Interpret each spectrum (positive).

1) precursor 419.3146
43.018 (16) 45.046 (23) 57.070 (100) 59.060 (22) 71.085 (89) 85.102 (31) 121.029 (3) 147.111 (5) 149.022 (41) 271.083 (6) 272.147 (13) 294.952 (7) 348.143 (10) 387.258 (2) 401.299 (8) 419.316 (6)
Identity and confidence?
C26H42O4, [M+H]+: Diisononyl phthalate or an isomer (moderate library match). CC(C)CCCCCCOC(=O)c1ccccc1C(=O)OCCCCCCC(C)C.
Assigned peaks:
419.316: C26H43O4+ precursor
149.022: C8H5O3+
121.029: C7H5O2+
85.102: C6H13+
71.085: C5H11+
57.070: C4H9+

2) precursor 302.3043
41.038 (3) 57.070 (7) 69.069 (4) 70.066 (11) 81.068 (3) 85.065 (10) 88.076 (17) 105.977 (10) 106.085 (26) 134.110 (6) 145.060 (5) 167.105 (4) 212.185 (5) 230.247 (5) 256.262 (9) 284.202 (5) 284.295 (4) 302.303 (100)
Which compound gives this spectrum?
Ion formula C18H40NO2+; adduct and structure open.
Assigned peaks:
302.303: C18H40NO2+ precursor
284.295: C18H38NO+
256.262: C16H34NO+
230.247: C14H32NO+
85.065: C5H9O+
69.069: C5H9+
57.070: C4H9+
41.038: C3H5+

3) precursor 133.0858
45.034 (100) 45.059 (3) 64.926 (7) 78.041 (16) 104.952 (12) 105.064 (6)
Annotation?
Ion formula C6H13O3+; adduct and structure open. Possibly formed in the source.
Assigned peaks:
45.034: C2H5O+

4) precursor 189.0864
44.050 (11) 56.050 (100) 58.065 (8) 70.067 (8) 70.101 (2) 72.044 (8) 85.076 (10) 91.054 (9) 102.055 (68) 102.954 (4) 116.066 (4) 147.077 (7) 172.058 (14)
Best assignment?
Likely formula C7H12N2O4 ([M+H]+, ion C7H13N2O4+).
Assigned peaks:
102.055: C4H8NO2+
85.076: C4H9N2+
72.044: C3H6NO+
58.065: C3H8N+
56.050: C3H6N+
44.050: C2H6N+
Possible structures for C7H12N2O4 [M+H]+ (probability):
2-[3-(carboxymethyl)imidazolidin-1-yl]acetic acid, O=C(O)CN1CCN(CC(=O)O)C1 0.28
none of these 0.72

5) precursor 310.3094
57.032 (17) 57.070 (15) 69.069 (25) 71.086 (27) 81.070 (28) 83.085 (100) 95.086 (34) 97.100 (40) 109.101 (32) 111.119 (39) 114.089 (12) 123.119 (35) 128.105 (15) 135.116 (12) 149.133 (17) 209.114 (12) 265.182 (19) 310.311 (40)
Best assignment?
Ion formula C20H40NO+; adduct and structure open.
Assigned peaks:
310.311: C20H40NO+ precursor
135.116: C10H15+
109.101: C8H13+
97.100: C7H13+
95.086: C7H11+
83.085: C6H11+
81.070: C6H9+
71.086: C5H11+
69.069: C5H9+
57.070: C4H9+

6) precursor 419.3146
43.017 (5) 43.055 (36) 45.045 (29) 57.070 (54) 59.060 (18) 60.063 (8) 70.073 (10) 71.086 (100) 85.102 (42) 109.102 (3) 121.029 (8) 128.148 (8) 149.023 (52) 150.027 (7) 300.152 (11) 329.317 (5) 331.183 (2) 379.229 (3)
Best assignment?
Formula C26H42O4 ([M+H]+), rings plus double bonds: 6. No structure assigned.
Assigned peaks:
149.023: C8H5O3+
85.102: C6H13+
71.086: C5H11+
57.070: C4H9+
43.055: C3H7+
43.017: C2H3O+

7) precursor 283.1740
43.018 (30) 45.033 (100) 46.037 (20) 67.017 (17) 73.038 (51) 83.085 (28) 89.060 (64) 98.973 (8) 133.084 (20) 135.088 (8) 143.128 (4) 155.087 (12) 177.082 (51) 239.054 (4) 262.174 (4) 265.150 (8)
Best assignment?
Likely formula C12H26O7 ([M+H]+, ion C12H27O7+).
Assigned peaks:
89.060: C4H9O2+
83.085: C6H11+
67.017: C4H3O+
45.033: C2H5O+
43.018: C2H3O+
Possible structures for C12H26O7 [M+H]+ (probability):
Hexaethylene glycol, OCCOCCOCCOCCOCCOCCO 0.43
none of these 0.57

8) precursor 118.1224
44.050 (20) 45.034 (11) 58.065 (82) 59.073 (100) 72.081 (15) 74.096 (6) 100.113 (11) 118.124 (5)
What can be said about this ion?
Ion formula C6H16NO+; adduct and structure open.
Assigned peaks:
100.113: C6H14N+
74.096: C4H12N+
72.081: C4H10N+
58.065: C3H8N+
45.034: C2H5O+
44.050: C2H6N+

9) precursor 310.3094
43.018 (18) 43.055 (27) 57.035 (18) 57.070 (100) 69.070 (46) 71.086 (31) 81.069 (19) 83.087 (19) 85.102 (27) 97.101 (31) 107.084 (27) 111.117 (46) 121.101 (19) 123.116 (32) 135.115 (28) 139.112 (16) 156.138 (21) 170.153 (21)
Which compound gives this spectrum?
Ion formula C20H40NO+; adduct and structure open.
Assigned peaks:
170.153: C10H20NO+
156.138: C9H18NO+
139.112: C9H15O+
123.116: C9H15+
121.101: C9H13+
111.117: C8H15+
97.101: C7H13+
85.102: C6H13+
81.069: C6H9+
71.086: C5H11+
69.070: C5H9+
57.070: C4H9+
57.035: C3H5O+
43.055: C3H7+
43.018: C2H3O+

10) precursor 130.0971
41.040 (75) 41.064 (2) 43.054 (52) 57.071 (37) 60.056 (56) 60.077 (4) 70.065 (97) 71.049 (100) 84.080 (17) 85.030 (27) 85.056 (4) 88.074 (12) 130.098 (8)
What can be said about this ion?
Likely formula C5H11N3O ([M+H]+, ion C5H12N3O+).
Assigned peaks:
130.098: C5H12N3O+ precursor
71.049: C4H7O+
70.065: C4H8N+
57.071: C4H9+
43.054: C3H7+
Possible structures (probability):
4-guanidinobutanal, N=C(N)NCCCC=O as [M+H]+ 0.34
1-(diaminomethylidene)pyrrolidin-1-ium-2-ol, NC(N)=[N+]1CCCC1O as [M+H]+ 0.11
none of these 0.55

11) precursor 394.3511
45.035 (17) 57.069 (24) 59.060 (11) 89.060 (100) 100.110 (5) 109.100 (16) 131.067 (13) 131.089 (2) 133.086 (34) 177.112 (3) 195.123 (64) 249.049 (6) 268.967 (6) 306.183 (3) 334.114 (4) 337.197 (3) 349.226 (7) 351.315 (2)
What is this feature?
Likely formula C21H44O5 ([M+NH4]+, ion C21H48NO5+). Likely class: Organooxygen compounds.
Assigned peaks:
195.123: C8H19O5+
109.100: C8H13+
57.069: C4H9+
Possible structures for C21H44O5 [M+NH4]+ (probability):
2-[2-[2-(2-tridecoxyethoxy)ethoxy]ethoxy]ethanol, CCCCCCCCCCCCCOCCOCCOCCOCCO 0.46
none of these 0.54

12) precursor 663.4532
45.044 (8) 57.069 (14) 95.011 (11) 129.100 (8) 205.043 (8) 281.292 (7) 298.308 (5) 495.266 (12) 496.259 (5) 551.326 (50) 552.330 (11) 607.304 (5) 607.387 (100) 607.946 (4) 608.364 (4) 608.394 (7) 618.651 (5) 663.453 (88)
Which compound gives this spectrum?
Likely formula C42H63O4P ([M+H]+, ion C42H64O4P+).
Assigned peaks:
663.453: C42H64O4P+ precursor
607.387: C38H56O4P+
551.326: C34H48O4P+
495.266: C30H40O4P+
57.069: C4H9+
Possible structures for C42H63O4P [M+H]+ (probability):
Tris(2,4-di-tert-butylphenyl)phosphate, CC(C)(C)c1ccc(OP(=O)(Oc2ccc(C(C)(C)C)cc2C(C)(C)C)Oc2ccc(C(C)(C)C)cc2C(C)(C)C)c(C(C)(C)C)c1 0.41
tris(2,5-ditert-butylphenyl) phosphate, CC(C)(C)c1ccc(C(C)(C)C)c(OP(=O)(Oc2cc(C(C)(C)C)ccc2C(C)(C)C)Oc2cc(C(C)(C)C)ccc2C(C)(C)C)c1 0.03
none of these 0.56

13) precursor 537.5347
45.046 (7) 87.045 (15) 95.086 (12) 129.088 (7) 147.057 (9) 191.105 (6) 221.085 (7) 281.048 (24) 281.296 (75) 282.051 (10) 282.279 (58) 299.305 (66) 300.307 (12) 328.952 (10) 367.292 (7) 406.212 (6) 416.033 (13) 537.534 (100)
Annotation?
Likely formula C34H68N2O2 ([M+H]+, ion C34H69N2O2+).
Assigned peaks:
537.534: C34H69N2O2+ precursor
299.305: C18H39N2O+
282.279: C18H36NO+
281.296: C18H37N2+
95.086: C7H11+
87.045: C4H7O2+
Possible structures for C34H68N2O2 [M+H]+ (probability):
N-[2-(hexadecanoylamino)ethyl]hexadecanamide, CCCCCCCCCCCCCCCC(=O)NCCNC(=O)CCCCCCCCCCCCCCC 0.30
2-hexyl-N-[2-(2-hexyldecanoylamino)ethyl]decanamide, CCCCCCCCC(CCCCCC)C(=O)NCCNC(=O)C(CCCCCC)CCCCCCCC 0.12
none of these 0.58

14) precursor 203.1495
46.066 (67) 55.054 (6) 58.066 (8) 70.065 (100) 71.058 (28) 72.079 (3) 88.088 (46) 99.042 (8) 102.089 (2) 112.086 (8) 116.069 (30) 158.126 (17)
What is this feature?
Likely formula C8H18N4O2 ([M+H]+, ion C8H19N4O2+). Likely class: Carboxylic acids and derivatives.
Assigned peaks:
112.086: C5H10N3+
88.088: C3H10N3+
70.065: C4H8N+
55.054: C4H7+
46.066: C2H8N+

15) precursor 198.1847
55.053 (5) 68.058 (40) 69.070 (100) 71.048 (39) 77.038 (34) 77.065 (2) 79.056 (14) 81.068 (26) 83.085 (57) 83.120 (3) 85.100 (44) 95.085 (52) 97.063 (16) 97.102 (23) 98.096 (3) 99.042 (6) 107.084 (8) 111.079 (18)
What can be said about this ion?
Ion formula C12H24NO+; adduct and structure open.
Assigned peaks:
111.079: C7H11O+
97.102: C7H13+
95.085: C7H11+
85.100: C6H13+
83.085: C6H11+
77.038: C6H5+
71.048: C4H7O+
69.070: C5H9+
55.053: C4H7+

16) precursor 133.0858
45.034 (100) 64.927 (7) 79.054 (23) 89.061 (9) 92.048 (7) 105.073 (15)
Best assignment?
Ion formula C6H13O3+; adduct and structure open. Possibly formed in the source.
Assigned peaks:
89.061: C4H9O2+
79.054: C6H7+
45.034: C2H5O+

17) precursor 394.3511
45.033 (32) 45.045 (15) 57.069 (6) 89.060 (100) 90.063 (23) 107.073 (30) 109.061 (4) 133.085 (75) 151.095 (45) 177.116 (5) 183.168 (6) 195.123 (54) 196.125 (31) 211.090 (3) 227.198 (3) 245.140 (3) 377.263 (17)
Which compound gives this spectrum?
Ion formula C21H48NO5+; adduct and structure open. Likely class: Organooxygen compounds.
Assigned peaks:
195.123: C8H19O5+
57.069: C4H9+
45.033: C2H5O+

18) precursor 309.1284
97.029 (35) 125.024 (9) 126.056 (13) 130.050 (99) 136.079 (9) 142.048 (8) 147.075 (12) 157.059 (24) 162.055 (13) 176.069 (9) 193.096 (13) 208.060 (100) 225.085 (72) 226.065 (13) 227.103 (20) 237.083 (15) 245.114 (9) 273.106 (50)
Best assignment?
Likely formula C11H20N2O8 ([M+H]+, ion C11H21N2O8+). Likely class: Carboxylic acids and derivatives.
Assigned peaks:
273.106: C11H17N2O6+
245.114: C10H17N2O5+
227.103: C10H15N2O4+
225.085: C10H13N2O4+
208.060: C10H10NO4+
193.096: C10H13N2O2+
176.069: C10H10NO2+
162.055: C9H8NO2+
130.050: C5H8NO3+
125.024: C6H5O3+
97.029: C5H5O2+
Possible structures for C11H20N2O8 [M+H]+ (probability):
NC(=O)CCC(NCC(=O)C(O)C(O)C(O)CO)C(=O)O 0.45
NC(=O)CCC(NC(C=O)C(O)C(O)C(O)CO)C(=O)O (in silico) 0.03
none of these 0.52

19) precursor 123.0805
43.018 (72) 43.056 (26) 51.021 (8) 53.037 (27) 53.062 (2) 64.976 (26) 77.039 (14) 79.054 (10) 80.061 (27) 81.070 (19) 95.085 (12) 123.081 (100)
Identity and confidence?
Ion formula C8H11O+; adduct and structure open.
Assigned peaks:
123.081: C8H11O+ precursor
95.085: C7H11+
81.070: C6H9+
79.054: C6H7+
77.039: C6H5+
43.018: C2H3O+

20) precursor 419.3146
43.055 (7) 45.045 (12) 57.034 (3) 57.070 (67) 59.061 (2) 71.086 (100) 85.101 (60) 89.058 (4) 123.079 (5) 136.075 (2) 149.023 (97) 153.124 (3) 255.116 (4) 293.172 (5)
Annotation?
[M+H]+, C26H42O4, CC(C)CCCCCCOC(=O)c1ccccc1C(=O)OCCCCCCC(C)C, Diisononyl phthalate [level 2] The isomer Bis(3,5,5-trimethylhexyl) phthalate (CC(CCOC(=O)c1ccccc1C(=O)OCCC(C)CC(C)(C)C)CC(C)(C)C) fits about as well.
Assigned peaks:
149.023: C8H5O3+
85.101: C6H13+
71.086: C5H11+
57.070: C4H9+

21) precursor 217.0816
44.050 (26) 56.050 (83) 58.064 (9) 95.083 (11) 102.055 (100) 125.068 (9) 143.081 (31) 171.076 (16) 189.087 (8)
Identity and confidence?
Likely formula C8H12N2O5 ([M+H]+, ion C8H13N2O5+).
Assigned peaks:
189.087: C7H13N2O4+
171.076: C7H11N2O3+
143.081: C6H11N2O2+
102.055: C4H8NO2+
56.050: C3H6N+
44.050: C2H6N+
Possible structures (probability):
2-[4-(carboxymethyl)-3-oxopiperazin-1-yl]acetic acid, O=C(O)CN1CCN(CC(=O)O)C(=O)C1 as [M+H]+ 0.39
Ethylenediaminetriacetic acid, O=C(O)CNCCN(CC(=O)O)CC(=O)O as [M+H-H2O]+ 0.10
none of these 0.51

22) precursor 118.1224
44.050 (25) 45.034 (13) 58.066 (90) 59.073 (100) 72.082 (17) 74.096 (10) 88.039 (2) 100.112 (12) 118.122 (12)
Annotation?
Ion formula C6H16NO+; adduct and structure open. Likely class: Organonitrogen compounds.
Assigned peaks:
118.122: C6H16NO+ precursor
100.112: C6H14N+
74.096: C4H12N+
72.082: C4H10N+
58.066: C3H8N+
45.034: C2H5O+
44.050: C2H6N+

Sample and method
Organism or sample type: Homo sapiens
Mass spectrometer: 6545 Q-TOF LC/MS
Study: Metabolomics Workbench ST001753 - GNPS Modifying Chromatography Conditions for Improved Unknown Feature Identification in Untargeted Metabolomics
